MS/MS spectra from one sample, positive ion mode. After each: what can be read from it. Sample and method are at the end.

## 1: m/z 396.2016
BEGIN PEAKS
productMz: 70.0655, rel: 5;
productMz: 86.0965, rel: 4;
productMz: 136.0760, rel: 12;
productMz: 137.0601, rel: 32, id: C8H9O2+;
productMz: 167.0704, rel: 100, id: C9H11O3+;
productMz: 251.1030, rel: 10
END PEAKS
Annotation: Composition C20H30NO7+; not identified further. Eluted at 1.9 min.

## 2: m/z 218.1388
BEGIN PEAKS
productMz: 99.0441, rel: 30, id: C5H7O2+ loss of C5H13NO2;
productMz: 123.0806, rel: 11, id: C8H11O+ loss of C2H9NO3;
productMz: 127.0756, rel: 7, id: C7H11O2+ loss of C3H9NO2;
productMz: 137.0965, rel: 7, id: C9H13O+ loss of CH7NO3;
productMz: 144.0811, rel: 21;
productMz: 145.0844, rel: 6;
productMz: 155.1068, rel: 12, id: C9H15O2+ loss of CH5NO2;
productMz: 165.0912, rel: 27, id: C10H13O2+ loss of 2 H2O + NH3;
productMz: 183.1019, rel: 100, id: C10H15O3+ loss of H2O + NH3;
productMz: 184.1052, rel: 11
END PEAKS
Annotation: Composition C10H20NO4+; not identified further. Eluted at 1.9 min.

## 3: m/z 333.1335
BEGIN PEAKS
productMz: 72.0812, rel: 4;
productMz: 86.0966, rel: 6;
productMz: 137.0601, rel: 100, id: C8H9O2+ loss of C10H12O4;
productMz: 138.0635, rel: 8;
productMz: 149.0599, rel: 13, id: C9H9O2+ loss of C9H12O4;
productMz: 167.0704, rel: 98, id: C9H11O3+ loss of C9H10O3;
productMz: 168.0740, rel: 11
END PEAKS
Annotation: Composition C18H21O6+; not identified further. Eluted at 2.0 min.

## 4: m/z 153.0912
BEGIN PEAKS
productMz: 72.9374, rel: 18;
productMz: 81.0700, rel: 6, id: C6H9+ loss of C3H4O2;
productMz: 93.0699, rel: 7, id: C7H9+ loss of C2H4O2;
productMz: 95.0492, rel: 100, id: C6H7O+ loss of C3H6O;
productMz: 96.0525, rel: 6;
productMz: 107.0857, rel: 5, id: C8H11+ loss of CH2O2;
productMz: 113.9639, rel: 47;
productMz: 125.0600, rel: 10, id: C7H9O2+ loss of C2H4;
productMz: 131.9745, rel: 9;
productMz: 139.0394, rel: 5
END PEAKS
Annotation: C9H13O2+; most likely C9H12O2 as [M+H]+. No structure assigned. Eluted at 2.1 min.

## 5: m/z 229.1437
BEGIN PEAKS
productMz: 70.0654, rel: 5;
productMz: 95.0491, rel: 100, id: C6H7O+ loss of C6H14O3;
productMz: 96.0525, rel: 5;
productMz: 99.0441, rel: 34, id: C5H7O2+ loss of C7H14O2;
productMz: 99.0805, rel: 5, id: C6H11O+ loss of C6H10O3;
productMz: 109.0649, rel: 11, id: C7H9O+ loss of C5H12O3;
productMz: 135.0807, rel: 9, id: C9H11O+ loss of C3H10O3;
productMz: 151.1119, rel: 6, id: C10H15O+ loss of C2H6O3;
productMz: 153.0911, rel: 33, id: C9H13O2+ loss of C3H8O2;
productMz: 169.1224, rel: 10, id: C10H17O2+ loss of C2H4O2
END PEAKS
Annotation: C12H21O4+; most likely C12H20O4 as [M+H]+. No structure assigned. Eluted at 2.1 min.

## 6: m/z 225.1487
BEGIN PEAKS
productMz: 85.0649, rel: 68, id: C5H9O+ loss of C8H12O2;
productMz: 93.0699, rel: 52, id: C7H9+ loss of C6H12O3;
productMz: 99.0441, rel: 66, id: C5H7O2+ loss of C8H14O;
productMz: 109.0650, rel: 52, id: C7H9O+ loss of C6H12O2;
productMz: 109.1013, rel: 77, id: C8H13+ loss of C5H8O3;
productMz: 111.0805, rel: 70, id: C7H11O+ loss of C6H10O2;
productMz: 123.0806, rel: 65, id: C8H11O+ loss of C5H10O2;
productMz: 149.0963, rel: 79, id: C10H13O+ loss of C3H8O2;
productMz: 180.0657, rel: 59;
productMz: 207.1386, rel: 100, id: C13H19O2+ loss of H2O
END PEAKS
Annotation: Composition C13H21O3+; not identified further. Eluted at 2.1 min.

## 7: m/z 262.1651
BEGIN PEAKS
productMz: 116.0708, rel: 100;
productMz: 120.0810, rel: 80;
productMz: 157.0761, rel: 60;
productMz: 167.1067, rel: 25, id: C10H15O2+ loss of C2H9NO3;
productMz: 175.0867, rel: 31;
productMz: 181.1226, rel: 31, id: C11H17O2+ loss of CH7NO3;
productMz: 197.1177, rel: 28, id: C11H17O3+ loss of CH7NO2;
productMz: 209.1175, rel: 55, id: C12H17O3+ loss of 2 H2O + NH3;
productMz: 227.1280, rel: 26, id: C12H19O4+ loss of H2O + NH3;
productMz: 245.1384, rel: 34, id: C12H21O5+ loss of NH3
END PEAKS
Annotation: Composition C12H24NO5+; not identified further. Eluted at 2.1 min.

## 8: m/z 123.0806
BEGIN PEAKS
productMz: 67.0546, rel: 30, id: C5H7+ loss of C3H4O;
productMz: 70.0129, rel: 9;
productMz: 79.0181, rel: 24, id: C5H3O+ loss of C3H8;
productMz: 79.0544, rel: 33, id: C6H7+ loss of C2H4O;
productMz: 81.0700, rel: 27, id: C6H9+ loss of C2H2O;
productMz: 93.0699, rel: 9, id: C7H9+ loss of CH2O;
productMz: 95.0492, rel: 13, id: C6H7O+ loss of C2H4;
productMz: 95.0856, rel: 65, id: C7H11+ loss of CO;
productMz: 105.0700, rel: 14, id: C8H9+ loss of H2O;
productMz: 123.0807, rel: 100, id: precursor
END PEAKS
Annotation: Composition C8H11O+; not identified further. Eluted at 2.2 min.

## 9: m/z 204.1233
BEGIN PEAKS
productMz: 81.0700, rel: 14, id: C6H9+ loss of C3H9NO4;
productMz: 95.0856, rel: 20, id: C7H11+ loss of C2H7NO4;
productMz: 105.0700, rel: 10, id: C8H9+ loss of CH9NO4;
productMz: 123.0807, rel: 100, id: C8H11O+ loss of CH7NO3;
productMz: 124.0841, rel: 8;
productMz: 141.0914, rel: 22, id: C8H13O2+ loss of CH5NO2;
productMz: 151.0755, rel: 87, id: C9H11O2+ loss of 2 H2O + NH3;
productMz: 152.0788, rel: 8;
productMz: 169.0861, rel: 57, id: C9H13O3+ loss of H2O + NH3;
productMz: 187.0969, rel: 66, id: C9H15O4+ loss of NH3
END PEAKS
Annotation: Composition C9H18NO4+; not identified further. Eluted at 2.2 min.

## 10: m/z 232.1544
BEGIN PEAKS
productMz: 111.0806, rel: 56, id: C7H11O+ loss of C4H11NO3;
productMz: 133.1017, rel: 10, id: C10H13+ loss of CH9NO4;
productMz: 139.0757, rel: 100, id: C8H11O2+ loss of C3H11NO2;
productMz: 151.0756, rel: 11, id: C9H11O2+ loss of C2H11NO2;
productMz: 154.1228, rel: 12, id: C9H16NO+ loss of C2H6O3;
productMz: 157.0860, rel: 24, id: C8H13O3+ loss of C3H9NO;
productMz: 167.0704, rel: 20;
productMz: 172.1333, rel: 46, id: C9H18NO2+ loss of C2H4O2;
productMz: 179.1069, rel: 14, id: C11H15O2+ loss of 2 H2O + NH3;
productMz: 232.1545, rel: 25, id: precursor
END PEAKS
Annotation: Composition C11H22NO4+; not identified further. Eluted at 2.2 min.

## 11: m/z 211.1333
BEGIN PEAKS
productMz: 71.0495, rel: 11, id: C4H7O+ loss of C8H12O2;
productMz: 93.0700, rel: 8, id: C7H9+ loss of C5H10O3;
productMz: 95.0492, rel: 82, id: C6H7O+ loss of C6H12O2;
productMz: 99.0441, rel: 100, id: C5H7O2+ loss of C7H12O;
productMz: 109.0650, rel: 24, id: C7H9O+ loss of C5H10O2;
productMz: 133.1015, rel: 7, id: C10H13+ loss of C2H6O3;
productMz: 135.0807, rel: 15, id: C9H11O+ loss of C3H8O2;
productMz: 151.1120, rel: 11, id: C10H15O+ loss of C2H4O2;
productMz: 153.0912, rel: 34, id: C9H13O2+ loss of C3H6O;
productMz: 169.1225, rel: 25, id: C10H17O2+ loss of C2H2O
END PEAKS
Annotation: Composition C12H19O3+; not identified further. Eluted at 2.2 min.

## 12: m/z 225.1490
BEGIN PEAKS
productMz: 81.0701, rel: 15, id: C6H9+ loss of C7H12O3;
productMz: 85.0285, rel: 91, id: C4H5O2+ loss of C9H16O;
productMz: 99.0441, rel: 13, id: C5H7O2+ loss of C8H14O;
productMz: 109.1014, rel: 18, id: C8H13+ loss of C5H8O3;
productMz: 121.1014, rel: 22, id: C9H13+ loss of C4H8O3;
productMz: 123.0807, rel: 23, id: C8H11O+ loss of C5H10O2;
productMz: 123.1171, rel: 100, id: C9H15+ loss of C4H6O3;
productMz: 149.0963, rel: 24, id: C10H13O+ loss of C3H8O2;
productMz: 207.1380, rel: 25, id: C13H19O2+ loss of H2O;
productMz: 207.1491, rel: 14
END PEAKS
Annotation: Composition C13H21O3+; not identified further. Eluted at 2.3 min.

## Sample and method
Sample origin: Homo sapiens
Instrument: Q Exactive
Study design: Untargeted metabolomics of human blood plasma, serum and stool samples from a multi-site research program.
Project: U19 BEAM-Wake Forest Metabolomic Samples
